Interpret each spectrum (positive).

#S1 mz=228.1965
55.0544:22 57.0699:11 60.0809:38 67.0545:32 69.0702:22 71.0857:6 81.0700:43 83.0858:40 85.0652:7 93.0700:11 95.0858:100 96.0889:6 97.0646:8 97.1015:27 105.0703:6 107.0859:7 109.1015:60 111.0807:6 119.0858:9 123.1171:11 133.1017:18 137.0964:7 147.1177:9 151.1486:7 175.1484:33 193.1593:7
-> Composition C13H26NO2+; not identified further. It comes off at 327 s. CE 30.
Peak assignments: 55.0544 C4H7+ | 57.0699 C4H9+ | 60.0809 C3H10N+ | 67.0545 C5H7+ | 69.0702 C5H9+ | 71.0857 C5H11+ | 81.0700 C6H9+ | 83.0858 C6H11+ | 85.0652 C5H9O+ | 93.0700 C7H9+ | 95.0858 C7H11+ | 97.0646 C6H9O+ | 97.1015 C7H13+ | 105.0703 C8H9+ | 107.0859 C8H11+ | 109.1015 C8H13+ | 111.0807 C7H11O+ | 119.0858 C9H11+ | 123.1171 C9H15+ | 133.1017 C10H13+ (C3H13NO2 lost) | 147.1177 C11H15+ (C2H11NO2 lost) | 151.1486 C11H19+ (C2H7NO2 lost) | 175.1484 C13H19+ (2 H2O + NH3 lost) | 193.1593 C13H21O+ (H2O + NH3 lost)

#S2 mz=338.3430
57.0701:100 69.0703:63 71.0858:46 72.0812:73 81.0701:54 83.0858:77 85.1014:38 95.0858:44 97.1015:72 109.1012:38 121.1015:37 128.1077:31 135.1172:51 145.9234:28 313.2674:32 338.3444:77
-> Ion C22H44NO+, likely [M+H]+ of C22H43NO; structure open. It comes off at 327 s. CE 30.
Peak assignments: 57.0701 C4H9+ | 69.0703 C5H9+ | 71.0858 C5H11+ | 72.0812 C4H10N+ | 81.0701 C6H9+ | 83.0858 C6H11+ | 85.1014 C6H13+ | 95.0858 C7H11+ | 97.1015 C7H13+ | 109.1012 C8H13+ | 121.1015 C9H13+ | 128.1077 C7H14NO+ | 135.1172 C10H15+ | 338.3444 C22H44NO+ precursor

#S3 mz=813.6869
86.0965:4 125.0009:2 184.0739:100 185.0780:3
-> sphingomyelin; SM 42:2;O2; C47H93N2O6P; [M+H]+. It comes off at 327 s. CE 30.
Peak assignments: 184.0739 C5H15NO4P+

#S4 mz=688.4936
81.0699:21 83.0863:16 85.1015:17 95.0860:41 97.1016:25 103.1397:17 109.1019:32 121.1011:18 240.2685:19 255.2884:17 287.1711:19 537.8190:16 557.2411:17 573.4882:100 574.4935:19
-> Composition C37H71NO8P+; not identified further. Class: Glycerophospholipids. It comes off at 327 s. CE 30.
Peak assignments: 81.0699 C6H9+ | 83.0863 C6H11+ | 85.1015 C6H13+ | 95.0860 C7H11+ | 97.1016 C7H13+ | 109.1019 C8H13+ | 121.1011 C9H13+ | 240.2685 C16H34N+

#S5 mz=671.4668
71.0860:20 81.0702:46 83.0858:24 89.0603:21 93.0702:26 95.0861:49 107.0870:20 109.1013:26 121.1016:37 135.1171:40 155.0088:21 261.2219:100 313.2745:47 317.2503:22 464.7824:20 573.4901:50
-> Ion C37H68O8P+, likely [M+H]+ of C37H67O8P; structure open. Class: Glycerophospholipids. It comes off at 327 s. CE 30.
Peak assignments: 71.0860 C5H11+ | 81.0702 C6H9+ | 83.0858 C6H11+ | 93.0702 C7H9+ | 95.0861 C7H11+ | 109.1013 C8H13+ | 121.1016 C9H13+ | 135.1171 C10H15+ | 261.2219 C18H29O+ | 313.2745 C19H37O3+ | 573.4901 C37H65O4+ (H3PO4 lost)

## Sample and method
Acquired on: Thermo Orbitrap Exploris 120
Method: positive ion mode
Treatment: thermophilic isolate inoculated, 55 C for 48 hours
Material: sterilized milk culture
Group: thermophile
Strain: isolate FR1
Sample: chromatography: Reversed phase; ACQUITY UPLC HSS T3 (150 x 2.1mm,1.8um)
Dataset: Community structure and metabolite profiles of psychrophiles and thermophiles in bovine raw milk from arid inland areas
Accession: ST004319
